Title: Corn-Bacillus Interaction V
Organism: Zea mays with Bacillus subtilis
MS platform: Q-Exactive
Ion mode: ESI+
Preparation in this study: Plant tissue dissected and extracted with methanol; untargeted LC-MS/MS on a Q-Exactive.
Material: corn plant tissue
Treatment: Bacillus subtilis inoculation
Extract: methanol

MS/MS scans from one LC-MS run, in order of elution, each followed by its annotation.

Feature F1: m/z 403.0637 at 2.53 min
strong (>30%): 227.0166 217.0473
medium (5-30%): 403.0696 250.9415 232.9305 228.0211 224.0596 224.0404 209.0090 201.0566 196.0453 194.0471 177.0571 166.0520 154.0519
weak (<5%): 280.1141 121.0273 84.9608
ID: Not annotated.

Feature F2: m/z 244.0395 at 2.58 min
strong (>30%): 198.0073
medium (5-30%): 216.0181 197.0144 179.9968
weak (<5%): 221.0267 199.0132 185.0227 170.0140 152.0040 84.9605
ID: Unknown.

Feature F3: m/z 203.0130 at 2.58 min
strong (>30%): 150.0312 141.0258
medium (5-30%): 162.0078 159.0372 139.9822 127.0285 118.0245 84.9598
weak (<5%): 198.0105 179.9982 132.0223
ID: No confident match or formula.

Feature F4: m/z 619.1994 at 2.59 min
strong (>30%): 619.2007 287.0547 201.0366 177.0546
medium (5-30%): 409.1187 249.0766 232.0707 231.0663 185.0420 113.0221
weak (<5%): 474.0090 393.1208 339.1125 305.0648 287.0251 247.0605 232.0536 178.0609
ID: Ion C28H36NaO14+, likely [M+Na]+ of C28H36O14; structure open.
Chance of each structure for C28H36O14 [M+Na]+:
COc1cc(C(O)C(COC2OC(CO)C(O)C(O)C2O)Oc2c(OC)cc(C=CCO)cc2OC)cc2c1OCO2 (in silico) (0.07)
COc1cc(C=CCO)cc(OC)c1OC(CO)C(=O)c1cc(OC)c(OC2OC(CO)C(O)C(O)C2O)c(OC)c1 (in silico) (0.03)
not listed (0.90)

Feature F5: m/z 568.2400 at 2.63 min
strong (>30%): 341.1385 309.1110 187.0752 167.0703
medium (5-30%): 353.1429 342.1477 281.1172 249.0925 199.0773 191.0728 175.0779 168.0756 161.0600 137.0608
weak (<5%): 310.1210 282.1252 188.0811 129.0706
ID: Ion C27H38NO12+, likely [M+NH4]+ of C27H34O12; structure open.
Chance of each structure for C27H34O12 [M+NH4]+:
COc1cc(C2Oc3c(OC)cc(C=CCOC4OC(CO)C(O)C(O)C4O)cc3C2CO)cc(OC)c1O (in silico) (0.13)
Scorzonoside, COc1cc(C2Oc3c(OC)cc(C=CCO)cc3C2CO)cc(OC)c1OC1OC(CO)C(O)C(O)C1O (0.07)
not listed (0.80)

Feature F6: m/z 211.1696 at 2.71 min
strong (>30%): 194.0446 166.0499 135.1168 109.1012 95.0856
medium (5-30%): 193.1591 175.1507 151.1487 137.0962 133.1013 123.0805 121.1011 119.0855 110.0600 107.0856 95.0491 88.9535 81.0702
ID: Ion C13H23O2+, likely [M+H]+ of C13H22O2; structure open.

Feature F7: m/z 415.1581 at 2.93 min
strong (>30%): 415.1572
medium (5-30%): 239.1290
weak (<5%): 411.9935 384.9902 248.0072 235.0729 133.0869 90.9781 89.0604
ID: Ion C17H28NaO10+, likely [M+Na]+ of C17H28O10; structure open. This ion alone may not settle the call.

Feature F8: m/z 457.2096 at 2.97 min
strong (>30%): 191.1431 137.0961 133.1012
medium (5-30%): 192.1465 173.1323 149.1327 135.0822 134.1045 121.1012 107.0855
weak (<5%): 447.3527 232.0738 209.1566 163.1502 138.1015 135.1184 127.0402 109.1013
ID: Ion C22H33O10+, likely [M+H]+ of C22H32O10; structure open.
Chance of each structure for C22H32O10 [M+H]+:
CC1=CC(=O)CC(C)(C)C1C=CC(C)OC1OC(COC(=O)CC(=O)O)C(O)C(O)C1O (in silico) (0.21)
not listed (0.79)

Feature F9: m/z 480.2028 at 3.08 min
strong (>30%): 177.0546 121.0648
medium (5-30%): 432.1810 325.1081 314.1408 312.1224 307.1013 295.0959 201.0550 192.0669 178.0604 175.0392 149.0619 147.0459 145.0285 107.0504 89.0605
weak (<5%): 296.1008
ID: Ion C27H30NO7+, likely [M+H]+ of C27H29NO7; structure open.
Chance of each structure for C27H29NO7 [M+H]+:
COc1cc(C=CC(=O)NCCc2ccc(O)cc2)ccc1OC(CO)C(O)c1ccc(O)cc1 (in silico) (0.16)
not listed (0.84)

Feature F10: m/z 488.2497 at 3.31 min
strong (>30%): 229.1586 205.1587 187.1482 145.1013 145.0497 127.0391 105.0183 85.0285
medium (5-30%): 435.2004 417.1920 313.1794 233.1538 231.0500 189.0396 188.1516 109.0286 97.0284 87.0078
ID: Ion C23H38NO10+, likely [M+NH4]+ of C23H34O10; structure open.

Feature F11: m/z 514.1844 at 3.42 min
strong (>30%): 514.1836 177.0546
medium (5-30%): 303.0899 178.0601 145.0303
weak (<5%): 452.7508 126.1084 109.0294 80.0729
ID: Ion C28H29NNaO7+, likely [M+Na]+ of C28H29NO7; structure open. Likely class: 2-arylbenzofuran flavonoids. This ion alone may not settle the call.

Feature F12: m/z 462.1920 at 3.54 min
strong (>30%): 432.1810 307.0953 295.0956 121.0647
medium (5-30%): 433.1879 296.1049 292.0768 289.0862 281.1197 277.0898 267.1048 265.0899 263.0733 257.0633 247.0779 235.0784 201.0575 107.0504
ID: Ion C27H28NO6+, likely [M+H]+ of C27H27NO6; structure open.
Chance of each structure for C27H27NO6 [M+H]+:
COc1cc(C=CC(=O)NCCc2ccc(O)cc2)cc2c1OC(c1ccc(O)cc1)C2CO (in silico) (0.15)
not listed (0.85)
